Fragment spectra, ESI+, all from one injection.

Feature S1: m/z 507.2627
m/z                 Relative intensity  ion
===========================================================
88.0386             1                   C3H6NO2+
113.0586            27                  C6H9O2+
127.0741            4                   C7H11O2+
212.1627            2                   C12H22NO2+
249.1910            1
251.1706            11                  C12H24N2NaO2+
255.1674            1                   C13H23N2O3+
277.1497            2                   C13H22N2NaO3+
293.2168            1
308.2545            2
319.1963            3                   C16H28N2NaO3+
321.1754            15                  C15H26N2NaO4+
333.2128            1
337.2065            6                   C16H30N2NaO4+
363.2225            1                   C18H32N2NaO4+
381.1960            10                  C17H30N2NaO6+
407.2116            23                  C19H32N2NaO6+
419.2486            2
421.2265            19                  C20H34N2NaO6+
463.2735            2                   C23H40N2NaO6+
507.2632            100                 precursor
Annotation: Ion C24H40N2NaO8+, likely [M+Na]+ of C24H40N2O8; structure open. RT = 294 s

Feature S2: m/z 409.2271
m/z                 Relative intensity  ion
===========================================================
113.0587            19                  C6H9O2+
127.0742            1                   C7H11O2+
255.1677            2                   C13H23N2O3+
301.2077            1                   C13H30N2NaO4+
321.2122            5                   C16H30N2NaO3+
323.1912            31                  C15H28N2NaO4+
342.1402            1
365.2375            4                   C18H34N2NaO4+
409.2272            100                 precursor
Annotation: Ion C19H34N2NaO6+, likely [M+Na]+ of C19H34N2O6; structure open. Class: Carboxylic acids and derivatives. RT = 272 s

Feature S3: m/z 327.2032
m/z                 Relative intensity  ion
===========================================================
83.0848             2
93.0564             2
93.0690             3
95.0846             7                   C7H11+
97.0639             9                   C6H9O+
106.0641            48                  C7H8N+
107.0845            5                   C8H11+
109.1001            11                  C8H13+
121.1000            3
135.1155            12                  C10H15+
147.0903            61                  C9H11N2+
153.1260            19                  C10H17O+
159.0902            100                 C10H11N2+
172.0744            1
181.1206            3
240.1727            3
281.1983            4                   C19H25N2+
286.1771            10                  C18H24NO2+
309.1926            2
327.2035            62                  precursor
Annotation: Ion C20H27N2O2+, likely [M+H]+ of C20H26N2O2; structure open. RT = 290 s

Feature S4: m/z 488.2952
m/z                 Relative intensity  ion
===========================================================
99.0796             25                  C6H11O+
113.0587            100                 C6H9O2+
127.0742            63                  C7H11O2+
131.0688            1
135.0791            10                  C9H11O+
175.1102            2
185.1156            6                   C10H17O3+
193.1205            59                  C12H17O2+
255.1676            2
319.1867            2
385.2298            1
401.1627            2
419.1740            2
447.3431            2
Annotation: Ion C28H42NO6+, likely [M+NH4]+ of C28H38O6; structure open. Class: Benzene and substituted derivatives. RT = 312 s

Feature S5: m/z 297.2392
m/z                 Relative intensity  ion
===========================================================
79.0537             13
81.0693             51                  C6H9+
83.0849             8                   C6H11+
91.0535             7
93.0691             24                  C7H9+
95.0847             49                  C7H11+
97.0640             8                   C6H9O+
97.1003             11                  C7H13+
99.0796             36                  C6H11O+
105.0688            7
107.0846            12                  C8H11+
109.1002            25                  C8H13+
119.0845            8
121.1001            35                  C9H13+
123.1157            19                  C9H15+
131.0844            8                   C10H11+
133.0999            9                   C10H13+
135.1155            14                  C10H15+
137.1313            8                   C10H17+
139.1104            19                  C9H15O+
145.0998            7                   C11H13+
147.1155            31                  C11H15+
149.1311            9                   C11H17+
153.1261            7                   C10H17O+
159.1155            6                   C12H15+
161.1312            7                   C12H17+
163.1104            6                   C11H15O+
163.1466            9                   C12H19+
165.1260            13                  C11H17O+
167.1415            6                   C11H19O+
173.1309            8
203.1259            6
243.2085            18                  C18H27+
261.2188            41                  C18H29O+
279.2291            100                 C18H31O2+
297.2392            10                  precursor
Annotation: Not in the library, but it fragments like FA 18:3 offset by +18.0106 = +H2O. 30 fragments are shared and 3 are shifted. That gives C18H33O3+. Most simply water added: a hydrated form, or a less dehydrated ion of the same compound, position undetermined. The link is tentative. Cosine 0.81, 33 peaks. RT = 273 s

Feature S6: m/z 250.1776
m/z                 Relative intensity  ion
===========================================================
94.0643             5                   C6H8N+
95.0483             1
100.0748            61                  C5H10NO+
120.0433            2
138.0537            100                 C7H8NO2+
150.0539            3
193.1035            1
193.1201            2
194.1052            3
194.1236            5
208.1314            11                  C12H18NO2+
250.1778            87                  precursor
Annotation: Ion C15H24NO2+, likely [M+H]+ of C15H23NO2; structure open. RT = 321 s

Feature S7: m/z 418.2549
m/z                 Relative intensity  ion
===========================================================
83.0849             2
93.0691             3
95.0846             3
97.0639             4                   C6H9O+
107.0845            7                   C8H11+
109.1001            5                   C8H13+
120.0433            51                  C7H6NO+
121.0997            1
135.1156            5                   C10H15+
138.0536            5                   C7H8NO2+
150.0536            11                  C8H8NO2+
153.1261            4                   C10H17O+
164.0693            1
172.0741            1
238.1415            26                  C13H20NO3+
250.1414            100                 C14H20NO3+
254.1513            3
282.1447            2
300.1562            43                  C18H22NO3+
372.2499            6                   C23H34NO3+
374.2260            2
400.2446            3
418.2550            57                  precursor
Annotation: Ion C24H36NO5+, likely [M+H]+ of C24H35NO5; structure open. RT = 319 s

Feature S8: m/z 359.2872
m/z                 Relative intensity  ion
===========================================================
83.0849             4
98.0590             2
98.0956             2
111.0794            1
112.0747            7                   C6H10NO+
112.1111            9                   C7H14N+
123.1156            2
125.0952            1
126.0901            2
126.1266            3
130.0852            2
140.1419            3
141.0892            1
142.1579            1
151.1104            2
155.1057            2
156.1087            2
168.1368            49                  C10H18NO+
169.0846            1
170.0880            1
183.1475            5                   C10H19N2O+
185.1632            100                 C10H21N2O+
211.1422            11
229.1528            4                   C11H21N2O3+
259.2352            1
285.2144            55                  C15H29N2O3+
318.2092            9
Annotation: Ion C19H39N2O4+, likely [M+H]+ of C19H38N2O4; structure open. RT = 322 s.
Chance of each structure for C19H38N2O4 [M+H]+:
butyl N-[9-(butoxycarbonylamino)nonyl]carbamate, CCCCOC(=O)NCCCCCCCCCNC(=O)OCCCC, p=0.24
not listed, p=0.76

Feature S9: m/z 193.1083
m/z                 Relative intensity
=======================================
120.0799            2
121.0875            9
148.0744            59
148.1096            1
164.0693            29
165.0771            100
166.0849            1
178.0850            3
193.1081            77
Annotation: Not annotated. RT = 256 s

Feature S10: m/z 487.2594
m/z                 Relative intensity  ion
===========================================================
85.0278             2
88.0387             5                   C3H6NO2+
97.0641             5                   C6H9O+
113.0587            100                 C6H9O2+
129.0535            24                  C6H9O3+
131.0692            4
140.1422            2
142.1576            2
168.1367            1
169.0844            4                   C9H13O3+
183.1479            1
187.0951            5                   C9H15O4+
197.0795            1
212.1628            3
229.1897            2
255.1681            29                  C13H23N2O3+
259.1147            3
273.1786            2
317.2043            2
339.1894            2
357.1989            3
370.0246            3
385.2319            3
487.2596            8                   precursor
Annotation: Ion C23H39N2O9+, likely [M+H]+ of C23H38N2O9; structure open. RT = 245 s

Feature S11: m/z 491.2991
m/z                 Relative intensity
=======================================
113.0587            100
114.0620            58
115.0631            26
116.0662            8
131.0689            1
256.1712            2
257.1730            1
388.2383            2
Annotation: No confident match or formula. RT = 288 s

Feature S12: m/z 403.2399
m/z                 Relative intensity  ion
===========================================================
88.0386             3
97.0640             6                   C6H9O+
98.0673             2
113.0587            100                 C6H9O2+
115.0743            70                  C6H11O2+
116.0776            29
140.1057            3
141.1092            2
168.1368            6                   C10H18NO+
184.0953            1
255.1683            3
273.1784            4
299.1653            4
317.1983            1
Annotation: The ion is C19H35N2O7+. This ion alone may not settle the call. RT = 230 s

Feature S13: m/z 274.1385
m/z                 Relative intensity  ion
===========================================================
83.0848             1
94.0644             11                  C6H8N+
95.0847             1
97.0641             3
106.0643            100                 C7H8N+
107.0846            2
109.1003            2
135.1159            4
146.0584            1
153.1262            3
228.1729            6
256.1672            4
274.1391            73                  precursor
Annotation: Ion C14H21NNaO3+, likely [M+Na]+ of C14H21NO3; structure open. Class: Benzene and substituted derivatives. This ion alone may not settle the call. RT = 270 s

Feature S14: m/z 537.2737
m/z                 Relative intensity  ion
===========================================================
106.0488            1
113.0587            11                  C6H9O2+
197.0765            6                   C8H14NaO4+
255.1678            1
277.1498            5                   C13H22N2NaO3+
308.2562            1
407.2082            1
449.2578            5                   C22H38N2NaO6+
451.2374            41                  C21H36N2NaO7+
493.2809            2
537.2733            100                 precursor
Annotation: Ion C25H42N2NaO9+, likely [M+Na]+ of C25H42N2O9; structure open. Class: Carboxylic acids and derivatives. RT = 289 s

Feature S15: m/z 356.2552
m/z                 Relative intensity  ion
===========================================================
91.0535             31                  C7H7+
101.0589            3                   C5H9O2+
113.0586            1
116.1059            1                   C6H14NO+
177.1251            1
208.1314            1
209.1154            2
237.1099            2
255.1196            1
264.1933            23                  C16H26NO2+
300.1927            4                   C19H26NO2+
311.1819            1
356.2555            100                 precursor
Annotation: Ion formula probably C23H34NO2+. Class: Benzene and substituted derivatives. RT = 249 s.
Chance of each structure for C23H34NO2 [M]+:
CC(C)(C)c1ccc(OCCOCC[N+](C)(C)Cc2ccccc2)cc1, p=0.19
not listed, p=0.81

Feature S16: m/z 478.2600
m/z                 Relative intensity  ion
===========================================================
81.0694             6                   C6H9+
109.0639            6                   C7H9O+
113.0587            100                 C6H9O2+
127.0743            24                  C7H11O2+
135.0792            4
137.0588            1
143.0698            2
153.0899            2
157.0847            3
171.1002            11                  C9H15O3+
181.0844            7                   C10H13O3+
199.0947            33                  C10H15O4+
209.1156            6                   C12H17O3+
243.1206            16                  C12H19O5+
245.1364            2
360.1425            1
443.2242            7                   C22H35O9+
478.2552            1                   precursor
Annotation: Best formula C22H36O10 as [M+NH4]+; not identified further. RT = 229 s

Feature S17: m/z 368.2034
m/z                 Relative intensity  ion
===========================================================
81.0328             1
99.0432             50                  C5H7O2+
113.0586            5                   C6H9O2+
117.0536            7                   C5H9O3+
134.0588            91                  C8H8NO+
151.0614            2
152.0695            2
164.0692            5                   C9H10NO2+
178.0847            3
204.1001            12                  C12H14NO2+
250.1051            100                 C13H16NO4+
252.1569            6                   C14H22NO3+
264.1569            41                  C15H22NO3+
322.1984            2
368.2040            72                  precursor
Annotation: Ion C19H30NO6+, likely [M+H]+ of C19H29NO6; structure open. RT = 247 s

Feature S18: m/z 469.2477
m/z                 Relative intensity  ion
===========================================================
113.0586            11                  C6H9O2+
129.0509            3                   C4H10NaO3+
255.1677            1
277.1493            6                   C13H22N2NaO3+
319.1962            1
339.1859            1
381.2326            6                   C18H34N2NaO5+
383.2118            47                  C17H32N2NaO6+
425.2581            2                   C20H38N2NaO6+
469.2477            100                 precursor
Annotation: Ion C21H38N2NaO8+, likely [M+Na]+ of C21H38N2O8; structure open. Class: Carboxylic acids and derivatives. RT = 226 s

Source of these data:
Organism: Homo sapiens
Mass spectrometer: Q Exactive
Preparation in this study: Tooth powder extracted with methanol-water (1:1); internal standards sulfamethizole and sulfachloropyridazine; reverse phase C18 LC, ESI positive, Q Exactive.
Extract: methanol-water (1:1)
Method: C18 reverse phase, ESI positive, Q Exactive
Material: tooth powder
Clinical group: no disease reported
Project: phase2 1000 teeth
Repository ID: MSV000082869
